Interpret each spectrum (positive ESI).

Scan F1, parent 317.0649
123.0437 163 C7H7O2+
137.0593 34 C8H9O2+
165.0546 86 C9H9O3+
167.0699 84
299.0911 31
302.0417 578 C15H10O7+•
303.0443 48
317.0650 999 precursor
Ion formula C16H13O7+; adduct and structure open. Likely class: Flavonoids. Retention 9.4 min.

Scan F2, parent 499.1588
123.0439 999 C7H7O2+
147.0439 269 C9H7O2+
151.0387 337 C8H7O3+
163.0384 481 C9H7O3+
167.0699 821 C9H11O3+
193.0494 650 C10H9O4+
209.0811 238 C11H13O4+
285.0752 290 C16H13O5+
297.0761 321 C17H13O5+
317.1011 262 C17H17O6+
Ion formula C26H27O10+; adduct and structure open. Likely class: Flavonoids. Retention 9.4 min.

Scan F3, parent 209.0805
59.0493 170 C3H7O+
84.9596 574
93.0333 191 C6H5O+
106.0412 350 C7H6O+•
121.0646 639 C8H9O+
131.0489 167 C9H7O+
149.0595 999 C9H9O2+
153.0911 145 C9H13O2+
177.0543 382 C10H9O3+
191.0698 256 C11H11O3+
Ion formula C11H13O4+; adduct and structure open. Retention 9.2 min.
Chance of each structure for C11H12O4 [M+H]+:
- Sinapaldehyde, COc1cc(C=CC=O)cc(OC)c1O, p=19%
- Methyl ferulate, COC(=O)C=Cc1ccc(O)c(OC)c1, p=6%
- not listed, p=75%

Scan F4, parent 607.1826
123.0438 615 C7H7O2+
137.0596 191 C8H9O2+
139.0391 251 C7H7O3+
147.0438 177 C9H7O2+
165.0542 999 C9H9O3+
167.0697 58 C9H11O3+
207.0641 114 C11H11O4+
303.0506 221 C15H11O7+
315.0478 50
317.1017 300 C17H17O6+
Ion formula C32H31O12+; adduct and structure open. Likely class: Flavonoids. Retention 9.4 min.

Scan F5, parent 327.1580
75.0260 277
98.9841 618
131.0490 81 C9H7O+
133.0651 276 C9H9O+
137.0595 999 C8H9O2+
145.0643 48 C10H9O+
151.0382 57 C8H7O3+
151.0749 135 C9H11O2+
163.0750 512 C10H11O2+
203.1075 44
Ion formula C20H23O4+; adduct and structure open. Possibly formed in the source. Retention 9.3 min.

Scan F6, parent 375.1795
123.0448 55 C7H7O2+
131.0492 146 C9H7O+
133.0648 62 C9H9O+
137.0596 999 C8H9O2+
147.0438 391 C9H7O2+
161.0595 281 C10H9O2+
163.0752 358 C10H11O2+
167.0701 507 C9H11O3+
175.0756 53 C11H11O2+
179.0703 596 C10H11O3+
Ion formula C21H27O6+; adduct and structure open. Retention 9.2 min.

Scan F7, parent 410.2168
107.0487 49 C7H7O+
131.0490 92 C9H7O+
137.0594 999 C8H9O2+
151.0749 93 C9H11O2+
163.0750 526 C10H11O2+
167.0700 507 C9H11O3+
193.0864 49 C11H13O3+
203.1056 48 C13H15O2+
C21H32NO7+; most likely C21H28O7 as [M+NH4]+. No structure assigned. Likely class: Dibenzylbutane lignans. Retention 9.2 min.
Chance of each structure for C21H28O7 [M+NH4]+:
- COc1cc(CC(CO)C(CO)Cc2cc(OC)c(O)c(OC)c2)ccc1O, p=43%
- not listed, p=57%

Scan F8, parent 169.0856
81.0698 234 C6H9+
91.0541 154 C7H7+
93.0698 262 C7H9+
107.0854 153 C8H11+
109.0647 999 C7H9O+
133.1009 182
137.0596 859 C8H9O2+
141.0544 93 C7H9O3+
151.0389 130
169.0860 141 precursor
Ion formula C9H13O3+; adduct and structure open. Retention 9.6 min.

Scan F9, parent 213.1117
81.0333 158 C5H5O+
81.0694 132 C6H9+
93.0696 74 C7H9+
109.0646 132 C7H9O+
121.1009 138 C9H13+
137.0597 155 C8H9O2+
154.0621 999 C8H10O3+•
167.0700 194 C9H11O3+
177.1633 175
181.0488 153
C11H17O4+; most likely C11H16O4 as [M+H]+. No structure assigned. Retention 9.6 min.

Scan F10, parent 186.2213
57.0701 331 C4H9+
69.0445 64
71.0855 233 C5H11+
85.1010 80 C6H13+
93.0695 51
107.0848 41
109.1010 47
133.1008 54
169.1582 58
186.2213 999 precursor
Ion formula C12H28N+; adduct and structure open. Likely class: Organonitrogen compounds. Retention 9.6 min.

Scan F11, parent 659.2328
107.0486 51 C7H7O+
137.0592 85 C8H9O2+
167.0700 324 C9H11O3+
175.0753 94 C11H11O2+
181.0491 999 C9H9O4+
195.0652 135 C10H11O4+
203.0691 100 C12H11O3+
233.0793 89
235.0959 954 C13H15O4+
236.0992 67
Ion formula C33H39O14+; adduct and structure open. Likely class: Furanoid lignans. Retention 9.7 min.

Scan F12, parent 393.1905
123.0437 46 C7H7O2+
131.0493 151 C9H7O+
133.0650 42 C9H9O+
137.0595 999 C8H9O2+
149.0234 109 C8H5O3+
151.0752 92 C9H11O2+
163.0750 405 C10H11O2+
167.0699 610 C9H11O3+
175.0755 101 C11H11O2+
193.0858 90 C11H13O3+
C21H29O7+; most likely C21H28O7 as [M+H]+. No structure assigned. Likely class: Dibenzylbutane lignans. Retention 9.2 min.
Chance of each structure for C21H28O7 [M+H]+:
- COc1cc(CC(CO)C(CO)Cc2cc(OC)c(O)c(OC)c2)ccc1O, p=44%
- not listed, p=56%

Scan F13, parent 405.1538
147.0441 417 C9H7O2+
161.0597 329 C10H9O2+
167.0701 999 C9H11O3+
177.0546 106 C10H9O3+
179.0699 713 C10H11O3+
191.0701 104 C11H11O3+
193.0861 221 C11H13O3+
203.0701 310 C12H11O3+
251.0701 107
300.0989 310 C17H16O5+•
C21H25O8+; most likely C21H24O8 as [M+H]+. No structure assigned. Retention 9.2 min.
Chance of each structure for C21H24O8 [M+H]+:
- Nitidanin, COc1cc(C2Oc3cc(C=CCO)cc(OC)c3OC2CO)cc(OC)c1O, p=12%
- COc1cc(C=CC=O)ccc1OC(CO)C(O)c1cc(OC)c(O)c(OC)c1, p=4%
- not listed, p=84%

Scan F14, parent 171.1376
69.0699 200 C5H9+
83.0855 64 C6H11+
89.0709 134
93.0698 203 C7H9+
95.0854 476 C7H11+
107.0856 363 C8H11+
109.1010 755 C8H13+
135.1167 651 C10H15+
153.1272 999 C10H17O+
154.1308 75
C10H19O2+; most likely C10H18O2 as [M+H]+. No structure assigned. Retention 9.5 min.

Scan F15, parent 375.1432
137.0596 999 C8H9O2+
147.0438 392 C9H7O2+
149.0598 227 C9H9O2+
161.0595 684 C10H9O2+
163.0751 257 C10H11O2+
167.0700 251 C9H11O3+
179.0699 637 C10H11O3+
253.0854 803 C16H13O3+
270.0884 245 C16H14O4+•
311.0905 311 C18H15O5+
Ion formula C20H23O7+; adduct and structure open. Retention 9.2 min.

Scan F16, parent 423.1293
123.0440 340 C7H7O2+
153.0546 99 C8H9O3+
165.0545 200 C9H9O3+
167.0703 422 C9H11O3+
180.0779 236 C10H12O3+•
181.0492 648 C9H9O4+
197.0441 316 C9H9O5+
207.0648 179 C11H11O4+
208.0724 999 C11H12O4+•
226.0833 97
C20H23O10+; most likely C20H22O10 as [M+H]+. No structure assigned. Retention 9.4 min.
Chance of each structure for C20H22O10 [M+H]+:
- COc1cc(C(=O)C(CO)Oc2c(OC)cc(C(=O)O)cc2OC)cc(OC)c1O, p=47%
- not listed, p=53%

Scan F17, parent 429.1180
123.0438 437 C7H7O2+
139.0388 999 C7H7O3+
151.0393 329 C8H7O3+
153.0540 54 C8H9O3+
165.0546 57 C9H9O3+
193.0493 145 C10H9O4+
267.0656 156 C16H11O4+
273.0759 67 C15H13O5+
285.0747 228 C16H13O5+
303.0855 403 C16H15O6+
C22H21O9+; most likely C22H20O9 as [M+H]+. No structure assigned. Retention 9.0 min.
Chance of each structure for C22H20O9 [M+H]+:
- Oc1cc(O)c(Cc2c(O)cc(O)c3c2OC(c2ccc(O)c(O)c2)C(O)C3)c(O)c1, p=24%
- Catechin 3-O-(1-hydroxy-6-oxo-2-cyclohexene-1-carboxylate), O=C1CCC=CC1(O)C(=O)OC1Cc2c(O)cc(O)cc2OC1c1ccc(O)c(O)c1, p=7%
- not listed, p=69%

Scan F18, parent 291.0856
123.0438 999 C7H7O2+
124.0471 59
139.0387 211 C7H7O3+
169.0494 142 C8H9O4+
Ion formula C15H15O6+; adduct and structure open. Likely class: Flavonoids. Retention 9.6 min.

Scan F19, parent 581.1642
123.0438 362 C7H7O2+
139.0387 999 C7H7O3+
147.0437 134 C9H7O2+
163.0386 106 C9H7O3+
165.0543 115 C9H9O3+
255.0645 82 C15H11O4+
273.0750 443 C15H13O5+
285.0751 63 C16H13O5+
Ion formula C30H29O12+; adduct and structure open. Likely class: Flavonoids. Retention 9.1 min.

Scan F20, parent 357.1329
118.0773 149 C9H10+•
123.0438 208 C7H7O2+
137.0592 373 C8H9O2+
161.0959 999 C11H13O+
162.0997 194
163.0752 205 C10H11O2+
176.1189 400 C12H16O+•
177.0906 455 C11H13O2+
249.1845 927
250.1877 202
Ion formula C20H21O6+; adduct and structure open. Possibly formed in the source. Retention 9.2 min.

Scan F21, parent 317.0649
107.0487 35 C7H7O+
123.0435 34 C7H7O2+
163.0392 30 C9H7O3+
165.0542 24 C9H9O3+
229.0854 164 C14H13O3+
257.0803 181
298.2741 193
299.0909 127
302.0418 534 C15H10O7+•
317.0647 999 precursor
Ion formula C16H13O7+; adduct and structure open. Retention 9.0 min.

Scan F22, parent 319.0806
123.0439 178 C7H7O2+
147.0440 232 C9H7O2+
165.0545 148 C9H9O3+
167.0336 999 C8H7O4+
179.0338 44 C9H7O4+
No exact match. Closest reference: 3`,4,4`,5,7-Pentahydroxyflavan, Oc1cc(O)c2c(c1)OC(c1ccc(O)c(O)c1)CC2O ([M+H]+ 291.0863), shifted by +27.9949 (+CO). Formula C16H14O7, [M+H]+. The formula is firmer than the structure. Retention 9.5 min.

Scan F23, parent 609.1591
123.0438 999 C7H7O2+
147.0441 85 C9H7O2+
149.0592 85 C9H9O2+
257.0438 101 C14H9O5+
273.0388 211 C14H9O6+
287.0543 238 C15H11O6+
303.0477 149
393.0957 72 C22H17O7+
409.0905 88 C22H17O8+
423.1078 72 C23H19O8+
Ion formula C31H29O13+; adduct and structure open. Retention 9.5 min.

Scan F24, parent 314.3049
91.0541 135 C7H7+
92.0572 22
123.0438 35
149.0231 47
149.0599 18
150.0260 11
163.0386 12
296.2938 86 C19H38NO+
297.2977 12
314.3044 999 precursor
C19H40NO2+; most likely C19H39NO2 as [M+H]+. No structure assigned. Retention 9.3 min.
Chance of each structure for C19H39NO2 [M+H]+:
- 3-hydroxytetradecanoyl amylamine, CCCCCCCCCCCC(O)CC(=O)NCCCCC, p=8%
- Heptadecanoyl Ethanolamide, CCCCCCCCCCCCCCCCC(=O)NCCO, p=3%
- not listed, p=89%

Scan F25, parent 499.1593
123.0438 377 C7H7O2+
137.0594 206 C8H9O2+
139.0387 89 C7H7O3+
151.0391 120 C8H7O3+
163.0388 135 C9H7O3+
165.0544 120 C9H9O3+
167.0700 999 C9H11O3+
177.0545 153 C10H9O3+
193.0492 114 C10H9O4+
285.0757 119 C16H13O5+
C26H27O10+; most likely C26H26O10 as [M+H]+. No structure assigned. Likely class: Flavonoids. Retention 9.1 min.
Chance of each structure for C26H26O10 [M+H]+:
- COc1cc(C2Oc3cc4c(c(O)c3CC2O)CC(O)C(c2ccc(O)c(O)c2)O4)cc(OC)c1O (in silico), p=4%
- Phylloflavan, O=C(CC(O)CCc1ccc(O)c(O)c1)OC1Cc2c(O)cc(O)cc2OC1c1ccc(O)c(O)c1, p=4%
- COc1cc(C2Oc3cc(O)c4c(c3CC2O)OC(c2ccc(O)c(O)c2)C(O)C4)cc(OC)c1O (in silico), p=3%
- not listed, p=89%

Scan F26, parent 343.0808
75.0259 75
105.0334 74 C7H5O+
123.0438 165 C7H7O2+
147.0435 153 C9H7O2+
191.0336 999 C10H7O4+
192.0365 47
221.0444 70 C11H9O5+
C18H15O7+; most likely C18H14O7 as [M+H]+. No structure assigned. Likely class: Flavonoids. Retention 9.4 min.
Chance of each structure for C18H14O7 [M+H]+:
- O=c1ccc2c(O)cc3c(c2o1)CC(O)C(c1ccc(O)c(O)c1)O3, p=10%
- Phyllocoumarin, O=c1ccc2c3c(c(O)cc2o1)CC(O)C(c1ccc(O)c(O)c1)O3, p=5%
- O=c1ccoc2cc(O)c3c(c12)OC(c1ccc(O)c(O)c1)C(O)C3, p=4%
- not listed, p=81%

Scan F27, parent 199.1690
69.0698 999 C5H9+
74.0962 575
81.0695 339 C6H9+
93.0698 319 C7H9+
107.0854 355 C8H11+
111.1168 355 C8H15+
121.1008 369 C9H13+
128.9507 372
135.0801 331
181.0856 297
Ion formula C12H23O2+; adduct and structure open. Retention 9.6 min.

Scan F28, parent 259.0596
61.9056 61
94.9098 81
111.0441 81 C6H7O2+
149.0230 999 C8H5O3+
173.0478 92
231.0651 871 C13H11O4+
241.0493 96 C14H9O4+
259.0608 179 precursor
Ion formula C14H11O5+; adduct and structure open. Retention 9.4 min.

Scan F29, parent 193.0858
59.0493 154 C3H7O+
105.0697 531 C8H9+
115.0539 97 C9H7+
133.0284 152 C8H5O2+
133.0646 898 C9H9O+
161.0594 999 C10H9O2+
162.0627 81
193.0860 248 precursor
Ion formula C11H13O3+; adduct and structure open. Likely class: Phenols. Retention 9.7 min.

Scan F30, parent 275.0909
103.0540 51 C8H7+
131.0489 227 C9H7O+
139.0387 999 C7H7O3+
140.0421 55
149.0594 230 C9H9O2+
165.0544 113 C9H9O3+
C15H15O5+; most likely C15H14O5 as [M+H]+. No structure assigned. Retention 9.7 min.
Chance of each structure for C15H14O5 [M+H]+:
- Luteoliflavan, Oc1cc(O)c2c(c1)OC(c1ccc(O)c(O)c1)CC2, p=7%
- Afzelechin, Oc1ccc(C2Oc3cc(O)cc(O)c3CC2O)cc1, p=3%
- not listed, p=90%

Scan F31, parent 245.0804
91.0539 380 C7H7+
107.0489 179 C7H7O+
119.0489 999 C8H7O+
133.0280 696 C8H5O2+
151.0388 352 C8H7O3+
181.0645 375 C13H9O+
199.0747 806 C13H11O2+
209.0590 175 C14H9O2+
227.0698 158 C14H11O3+
245.0800 522 precursor
Ion formula C14H13O4+; adduct and structure open. Likely class: Stilbenes. Retention 9.0 min.

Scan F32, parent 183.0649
95.0490 148 C6H7O+
97.9686 41
113.9635 149
123.0438 102 C7H7O2+
140.0464 46
141.9584 48
155.0700 55 C8H11O3+
165.0543 999 C9H9O3+
166.0576 66
183.0650 44 precursor
C9H11O4+; most likely C9H10O4 as [M+H]+. No structure assigned. Retention 9.2 min.

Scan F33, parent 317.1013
123.0439 999 C7H7O2+
147.0434 86 C9H7O2+
165.0544 527 C9H9O3+
167.0700 615 C9H11O3+
207.0645 69 C11H11O4+
299.0919 74 C17H15O5+
302.0413 675
303.0441 41
317.0986 56 precursor
Ion formula C17H17O6+; adduct and structure open. Retention 9.4 min.

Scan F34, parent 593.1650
123.0438 739 C7H7O2+
135.0437 142 C8H7O2+
139.0387 316 C7H7O3+
151.0387 443 C8H7O3+
153.0542 183 C8H9O3+
165.0544 121 C9H9O3+
181.0491 115 C9H9O4+
193.0493 275 C10H9O4+
285.0750 303 C16H13O5+
303.0855 999 C16H15O6+
Ion formula C31H29O12+; adduct and structure open. Likely class: Flavonoids. Retention 9.2 min.

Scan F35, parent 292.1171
103.0540 80 C8H7+
123.0437 143 C7H7O2+
131.0489 487 C9H7O+
139.0386 999 C7H7O3+
140.0420 44
149.0594 992 C9H9O2+
150.0628 48
165.0542 117 C9H9O3+
Ion formula C15H18NO5+; adduct and structure open. Retention 9.7 min.
Chance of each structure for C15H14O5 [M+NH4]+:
- Oc1ccc(C=CCc2ccc(O)c(O)c2O)cc1O (in silico), p=8%
- Luteoliflavan, Oc1cc(O)c2c(c1)OC(c1ccc(O)c(O)c1)CC2, p=6%
- 2-(3,4-dihydroxyphenyl)-3,4-dihydro-2H-chromene-7,8-diol, Oc1ccc(C2CCc3ccc(O)c(O)c3O2)cc1O, p=5%
- not listed, p=81%

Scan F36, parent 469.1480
123.0438 642 C7H7O2+
137.0595 999 C8H9O2+
147.0441 255 C9H7O2+
151.0385 164 C8H7O3+
153.0547 164 C8H9O3+
163.0387 237 C9H7O3+
165.0543 210 C9H9O3+
193.0493 198 C10H9O4+
287.0904 150 C16H15O5+
299.0911 482 C17H15O5+
C25H25O9+; most likely C25H24O9 as [M+H]+. No structure assigned. Likely class: Flavonoids. Retention 9.2 min.

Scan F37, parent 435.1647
107.0489 149 C7H7O+
149.0593 134 C9H9O2+
167.0701 787 C9H11O3+
177.0543 132 C10H9O3+
181.0491 999 C9H9O4+
191.0704 131 C11H11O3+
201.0547 100 C12H9O3+
209.0805 230 C11H13O4+
221.0810 123 C12H13O4+
233.0803 502 C13H13O4+
C22H27O9+; most likely C22H26O9 as [M+H]+. No structure assigned. Likely class: Furanoid lignans. Retention 9.4 min.
Chance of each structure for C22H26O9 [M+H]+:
- Ciwujiatone, COc1cc(C(=O)C2COC(c3cc(OC)c(O)c(OC)c3)C2CO)cc(OC)c1O, p=45%
- not listed, p=55%

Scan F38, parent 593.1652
123.0438 723 C7H7O2+
139.0387 999 C7H7O3+
147.0435 121 C9H7O2+
151.0389 922 C8H7O3+
165.0544 166 C9H9O3+
193.0491 190 C10H9O4+
289.0703 694 C15H13O6+
291.0852 182 C15H15O6+
301.0712 233 C16H13O6+
303.0857 509 C16H15O6+
Ion formula C31H29O12+; adduct and structure open. Retention 9.6 min.

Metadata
The study covers: Aspergillaceae sp., Meruliaceae sp.
MS platform: Q Exactive Plus
Material: unwetted wood shavings
Extract: 50/50 methanol/water
Dataset: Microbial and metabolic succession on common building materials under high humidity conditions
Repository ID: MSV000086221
